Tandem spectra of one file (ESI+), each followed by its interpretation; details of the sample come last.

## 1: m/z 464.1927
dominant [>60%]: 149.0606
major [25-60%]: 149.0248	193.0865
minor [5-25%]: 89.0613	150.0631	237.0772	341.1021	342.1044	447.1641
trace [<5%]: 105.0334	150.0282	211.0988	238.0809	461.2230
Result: C23H30NO9+; most likely C23H26O9 as [M+NH4]+. No structure assigned. Class: Benzene and substituted derivatives. (p = 0.96). Eluted at 267 s.
Annotated peaks: 447.1641 C23H27O9+ loss of NH3; 237.0772 C12H13O5+; 211.0988 C11H15O4+; 193.0865 C11H13O3+; 149.0606 C9H9O2+; 149.0248 C8H5O3+; 105.0334 C7H5O+; 89.0613 C4H9O2+
Possible structures for C23H26O9 [M+NH4]+ (probability): O=C(OCCOCCOC(=O)c1ccccc1C(=O)OCCOCCO)c1ccccc1 (in silico): 23%; none of these: 77%

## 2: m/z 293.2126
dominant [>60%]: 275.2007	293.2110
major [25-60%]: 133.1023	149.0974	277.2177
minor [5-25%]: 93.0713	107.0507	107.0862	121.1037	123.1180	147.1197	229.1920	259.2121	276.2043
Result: Ion formula C18H29O3+; adduct and structure open. (p = 1.00). Eluted at 285 s.
Annotated peaks: 293.2110 C18H29O3+ (precursor); 275.2007 C18H27O2+ loss of H2O; 149.0974 C10H13O+; 133.1023 C10H13+; 123.1180 C9H15+; 107.0862 C8H11+; 107.0507 C7H7O+; 93.0713 C7H9+

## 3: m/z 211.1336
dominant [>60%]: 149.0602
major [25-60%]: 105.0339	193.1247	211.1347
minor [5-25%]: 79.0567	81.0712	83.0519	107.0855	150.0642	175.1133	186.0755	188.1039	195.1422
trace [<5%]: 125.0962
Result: Ion formula C12H19O3+; adduct and structure open. (p = 1.00). Eluted at 257 s.
Annotated peaks: 211.1347 C12H19O3+ (precursor); 193.1247 C12H17O2+ loss of H2O; 175.1133 C12H15O+ loss of 2 H2O; 149.0602 C9H9O2+ loss of C3H10O; 125.0962 C8H13O+ loss of C4H6O2; 107.0855 C8H11+; 105.0339 C7H5O+; 81.0712 C6H9+

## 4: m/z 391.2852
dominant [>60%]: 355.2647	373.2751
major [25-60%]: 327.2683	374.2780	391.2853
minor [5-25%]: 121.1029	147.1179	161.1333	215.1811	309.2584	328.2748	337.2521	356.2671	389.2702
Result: Ion formula C24H39O4+; adduct and structure open. Class: Steroids and steroid derivatives. (p = 1.00). Eluted at 286 s.
Annotated peaks: 391.2853 C24H39O4+ (precursor); 373.2751 C24H37O3+ loss of H2O; 355.2647 C24H35O2+ loss of 2 H2O; 337.2521 C24H33O+ loss of 3 H2O; 327.2683 C23H35O+ loss of CH2O2 + H2O; 309.2584 C23H33+ loss of CH6O4; 215.1811 C16H23+; 161.1333 C12H17+; 147.1179 C11H15+; 121.1029 C9H13+

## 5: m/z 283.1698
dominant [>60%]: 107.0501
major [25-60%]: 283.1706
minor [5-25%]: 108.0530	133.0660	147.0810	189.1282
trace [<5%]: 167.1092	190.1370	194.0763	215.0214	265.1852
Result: Ion formula C19H23O2+; adduct and structure open. (p = 1.00). Eluted at 253 s.
Annotated peaks: 283.1706 C19H23O2+ (precursor); 189.1282 C13H17O+ loss of C6H6O; 147.0810 C10H11O+; 133.0660 C9H9O+; 107.0501 C7H7O+
Possible structures for C19H24O3 [M+H-H2O]+ (probability): Centrolobol, Oc1ccc(CCCCC(O)CCc2ccc(O)cc2)cc1: 10%; none of these: 90%

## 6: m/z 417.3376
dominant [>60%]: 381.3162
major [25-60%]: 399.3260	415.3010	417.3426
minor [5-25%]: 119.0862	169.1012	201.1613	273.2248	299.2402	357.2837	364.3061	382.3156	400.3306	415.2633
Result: Ion formula C27H45O3+; adduct and structure open. Class: Steroids and steroid derivatives. (p = 1.00). Eluted at 293 s.
Annotated peaks: 417.3426 C27H45O3+ (precursor); 399.3260 C27H43O2+ loss of H2O; 381.3162 C27H41O+ loss of 2 H2O; 299.2402 C21H31O+; 169.1012 C13H13+; 119.0862 C9H11+
Possible structures (probability): Calcitriol, C=C1C(=CC=C2CCCC3(C)C2CCC3C(C)CCCC(C)(C)O)CC(O)CC1O as [M+H]+: 17%; Secalciferol, C=C1CCC(O)CC1=CC=C1CCCC2(C)C1CCC2C(C)CCC(O)C(C)(C)O as [M+H]+: 11%; 5beta-Bufol, CC(CCCC(C)(O)CO)C1CCC2C3C(O)CC4CC(O)CCC4(C)C3CC(O)C12C as [M+H-2H2O]+: 7%; none of these: 65%

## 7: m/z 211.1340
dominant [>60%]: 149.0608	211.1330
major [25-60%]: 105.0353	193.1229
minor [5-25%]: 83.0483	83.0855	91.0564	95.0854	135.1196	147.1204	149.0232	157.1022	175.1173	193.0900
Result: Ion formula C12H19O3+; adduct and structure open. (p = 0.93). Eluted at 259 s.
Annotated peaks: 211.1330 C12H19O3+ (precursor); 193.1229 C12H17O2+ loss of H2O; 157.1022 C12H13+ loss of 3 H2O; 149.0608 C9H9O2+ loss of C3H10O; 95.0854 C7H11+; 83.0855 C6H11+

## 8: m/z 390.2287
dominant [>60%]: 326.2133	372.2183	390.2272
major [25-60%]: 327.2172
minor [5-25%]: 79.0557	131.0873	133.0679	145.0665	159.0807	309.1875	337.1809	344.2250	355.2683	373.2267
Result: Tentative composition C22H32NO5+. (p = 0.89). Eluted at 258 s.
Annotated peaks: 390.2272 C22H32NO5+ (precursor); 373.2267 C22H31NO4+•; 372.2183 C22H30NO4+ loss of H2O; 344.2250 C21H30NO3+ loss of CH2O2; 337.1809 C22H25O3+ loss of 2 H2O + NH3; 326.2133 C21H28NO2+ loss of CH2O2 + H2O; 309.1875 C21H25O2+ loss of CH7NO3; 159.0807 C11H11O+; 145.0665 C10H9O+; 131.0873 C10H11+; 79.0557 C6H7+

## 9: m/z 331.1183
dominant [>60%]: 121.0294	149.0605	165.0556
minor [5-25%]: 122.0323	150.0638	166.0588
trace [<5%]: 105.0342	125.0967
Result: C18H19O6+; most likely C18H18O6 as [M+H]+. No structure assigned. Class: Benzene and substituted derivatives. (p = 0.96). Eluted at 268 s.
Annotated peaks: 165.0556 C9H9O3+; 149.0605 C9H9O2+; 121.0294 C7H5O2+; 105.0342 C7H5O+
Possible structures for C18H18O6 [M+H]+ (probability): O=C(OCCOCCOC(=O)c1ccc(O)cc1)c1ccccc1 (in silico): 15%; O=C(OCCOCCOC(=O)c1ccccc1O)c1ccccc1 (in silico): 3%; none of these: 82%

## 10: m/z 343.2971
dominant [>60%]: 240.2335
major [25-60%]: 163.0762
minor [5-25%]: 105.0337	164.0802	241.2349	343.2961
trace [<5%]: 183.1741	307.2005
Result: Ion formula C19H39N2O3+; adduct and structure open. Class: Carboxylic acids and derivatives. (p = 1.00). Eluted at 270 s.
Annotated peaks: 343.2961 C19H39N2O3+ (precursor); 240.2335 C15H30NO+; 163.0762 C10H11O2+; 105.0337 C7H5O+

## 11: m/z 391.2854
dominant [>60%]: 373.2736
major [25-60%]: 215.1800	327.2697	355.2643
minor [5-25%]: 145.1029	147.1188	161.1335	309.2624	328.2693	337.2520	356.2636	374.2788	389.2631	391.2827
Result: Level 3: C24H38O4 | [M+H]+ | 12-Ketolithocholic acid or isomer | C12CCC3CC(O)CCC3(C)C1CC(=O)C1(C)C(C(C)CCC(=O)O)CCC21. (Steroids and steroid derivatives). Eluted at 280 s.
Annotated peaks: 391.2827 C24H39O4+ (precursor); 373.2736 C24H37O3+ loss of H2O; 355.2643 C24H35O2+ loss of 2 H2O; 337.2520 C24H33O+ loss of 3 H2O; 327.2697 C23H35O+ loss of CH2O2 + H2O; 215.1800 C16H23+; 161.1335 C12H17+; 145.1029 C11H13+

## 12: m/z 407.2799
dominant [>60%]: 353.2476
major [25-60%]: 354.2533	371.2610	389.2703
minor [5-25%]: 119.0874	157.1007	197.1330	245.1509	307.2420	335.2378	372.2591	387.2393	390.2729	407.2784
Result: Ion formula C24H39O5+; adduct and structure open. Class: Steroids and steroid derivatives. (p = 1.00). Eluted at 246 s.
Annotated peaks: 407.2784 C24H39O5+ (precursor); 389.2703 C24H37O4+ loss of H2O; 371.2610 C24H35O3+ loss of 2 H2O; 353.2476 C24H33O2+ loss of 3 H2O; 335.2378 C24H31O+ loss of H8O4; 307.2420 C23H31+; 197.1330 C15H17+

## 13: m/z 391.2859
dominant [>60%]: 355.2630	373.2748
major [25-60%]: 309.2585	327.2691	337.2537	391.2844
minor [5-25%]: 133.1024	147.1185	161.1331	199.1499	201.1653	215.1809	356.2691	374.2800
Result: Formula C24H38O4, ion [M+H]+. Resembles 12-Ketolithocholic acid (C12CCC(C(C)CCC(=O)O)C1(C)C(=O)CC1C2CCC2CC(O)CCC21C) but not peak for peak; possibly an isomer. Class: Steroids and steroid derivatives. Eluted at 285 s.
Annotated peaks: 391.2844 C24H39O4+ (precursor); 373.2748 C24H37O3+ loss of H2O; 355.2630 C24H35O2+ loss of 2 H2O; 337.2537 C24H33O+ loss of 3 H2O; 327.2691 C23H35O+ loss of CH2O2 + H2O; 309.2585 C23H33+ loss of CH6O4; 215.1809 C16H23+; 201.1653 C15H21+; 199.1499 C15H19+; 161.1331 C12H17+; 147.1185 C11H15+; 133.1024 C10H13+

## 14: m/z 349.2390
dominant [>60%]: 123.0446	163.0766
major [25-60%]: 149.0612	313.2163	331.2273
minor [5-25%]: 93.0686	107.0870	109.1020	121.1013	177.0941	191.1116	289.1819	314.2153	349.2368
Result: Ion formula C21H33O4+; adduct and structure open. (p = 0.99). Eluted at 284 s.
Annotated peaks: 349.2368 C21H33O4+ (precursor); 331.2273 C21H31O3+ loss of H2O; 313.2163 C21H29O2+ loss of 2 H2O; 289.1819 C18H25O3+ loss of C3H8O; 163.0766 C10H11O2+; 149.0612 C9H9O2+; 123.0446 C7H7O2+; 121.1013 C9H13+; 109.1020 C8H13+; 107.0870 C8H11+

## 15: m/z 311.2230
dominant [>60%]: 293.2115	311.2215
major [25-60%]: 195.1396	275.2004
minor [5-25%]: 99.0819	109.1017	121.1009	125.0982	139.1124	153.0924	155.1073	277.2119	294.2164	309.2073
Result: Ion formula C18H31O4+; adduct and structure open. (p = 0.99). Eluted at 257 s.
Annotated peaks: 311.2215 C18H31O4+ (precursor); 293.2115 C18H29O3+ loss of H2O; 275.2004 C18H27O2+ loss of 2 H2O; 195.1396 C12H19O2+; 155.1073 C9H15O2+; 153.0924 C9H13O2+; 139.1124 C9H15O+; 121.1009 C9H13+; 109.1017 C8H13+; 99.0819 C6H11O+

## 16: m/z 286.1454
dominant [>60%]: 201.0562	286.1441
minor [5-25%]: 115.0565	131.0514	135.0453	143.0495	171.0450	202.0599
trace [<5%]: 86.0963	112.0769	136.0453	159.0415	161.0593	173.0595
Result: Formula C17H19NO3, ion [M+H]+. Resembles Piperine (C(C=Cc1ccc2c(c1)OCO2)=CC(=O)N1CCCCC1) but not peak for peak; possibly an isomer. Compound class: Alkaloids and derivatives. Eluted at 289 s.
Annotated peaks: 286.1441 C17H20NO3+ (precursor); 201.0562 C12H9O3+ loss of C5H11N; 173.0595 C11H9O2+; 171.0450 C11H7O2+; 143.0495 C10H7O+; 135.0453 C8H7O2+; 112.0769 C6H10NO+; 86.0963 C5H12N+

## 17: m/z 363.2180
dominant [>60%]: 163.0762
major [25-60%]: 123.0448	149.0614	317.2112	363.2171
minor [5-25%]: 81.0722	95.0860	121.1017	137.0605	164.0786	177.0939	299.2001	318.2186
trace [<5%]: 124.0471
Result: Ion formula C21H31O5+; adduct and structure open. (p = 1.00). Eluted at 284 s.
Annotated peaks: 363.2171 C21H31O5+ (precursor); 317.2112 C20H29O3+ loss of CH2O2; 299.2001 C20H27O2+ loss of CH2O2 + H2O; 163.0762 C10H11O2+; 149.0614 C9H9O2+; 137.0605 C8H9O2+; 123.0448 C7H7O2+; 121.1017 C9H13+; 95.0860 C7H11+

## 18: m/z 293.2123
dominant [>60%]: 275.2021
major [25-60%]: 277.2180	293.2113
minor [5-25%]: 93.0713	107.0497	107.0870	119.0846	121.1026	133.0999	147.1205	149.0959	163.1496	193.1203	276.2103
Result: Ion formula C18H29O3+; adduct and structure open. (p = 1.00). Eluted at 286 s.
Annotated peaks: 293.2113 C18H29O3+ (precursor); 276.2103 C18H28O2+•; 275.2021 C18H27O2+ loss of H2O; 163.1496 C12H19+; 149.0959 C10H13O+; 121.1026 C9H13+; 107.0870 C8H11+; 107.0497 C7H7O+; 93.0713 C7H9+

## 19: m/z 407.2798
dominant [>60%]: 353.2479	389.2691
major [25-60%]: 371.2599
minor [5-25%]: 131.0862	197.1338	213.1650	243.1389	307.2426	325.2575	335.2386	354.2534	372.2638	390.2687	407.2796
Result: Tentative: 3-alpha-7-beta-12-keto (C24H38O5, [M+H]+), CC(CCC(=O)O)C1CCC2C3C(O)CC4CC(O)CCC4(C)C3CC(=O)C12C, or a close isomer. Alternative with the same formula: 7-Ketodeoxycholic acid (CC(CCC(=O)O)C1CCC2C3C(=O)CC4CC(O)CCC4(C)C3CC(O)C12C). Compound class: Lipids and lipid-like molecules > Steroids and steroid derivatives. Eluted at 255 s.
Annotated peaks: 407.2796 C24H39O5+ (precursor); 389.2691 C24H37O4+ loss of H2O; 371.2599 C24H35O3+ loss of 2 H2O; 353.2479 C24H33O2+ loss of 3 H2O; 335.2386 C24H31O+ loss of H8O4; 307.2426 C23H31+; 213.1650 C16H21+; 197.1338 C15H17+; 131.0862 C10H11+

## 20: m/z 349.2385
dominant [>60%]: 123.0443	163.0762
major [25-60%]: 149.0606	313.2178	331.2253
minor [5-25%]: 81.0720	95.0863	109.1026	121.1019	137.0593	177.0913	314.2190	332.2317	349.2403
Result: Ion formula C21H33O4+; adduct and structure open. (p = 0.99). Eluted at 283 s.
Annotated peaks: 349.2403 C21H33O4+ (precursor); 313.2178 C21H29O2+ loss of 2 H2O; 177.0913 C11H13O2+; 163.0762 C10H11O2+; 149.0606 C9H9O2+; 137.0593 C8H9O2+; 123.0443 C7H7O2+; 121.1019 C9H13+; 109.1026 C8H13+; 95.0863 C7H11+

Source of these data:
Mass spectrometer: maXis
Run type: blank
Study: Danone fermentation study
Repository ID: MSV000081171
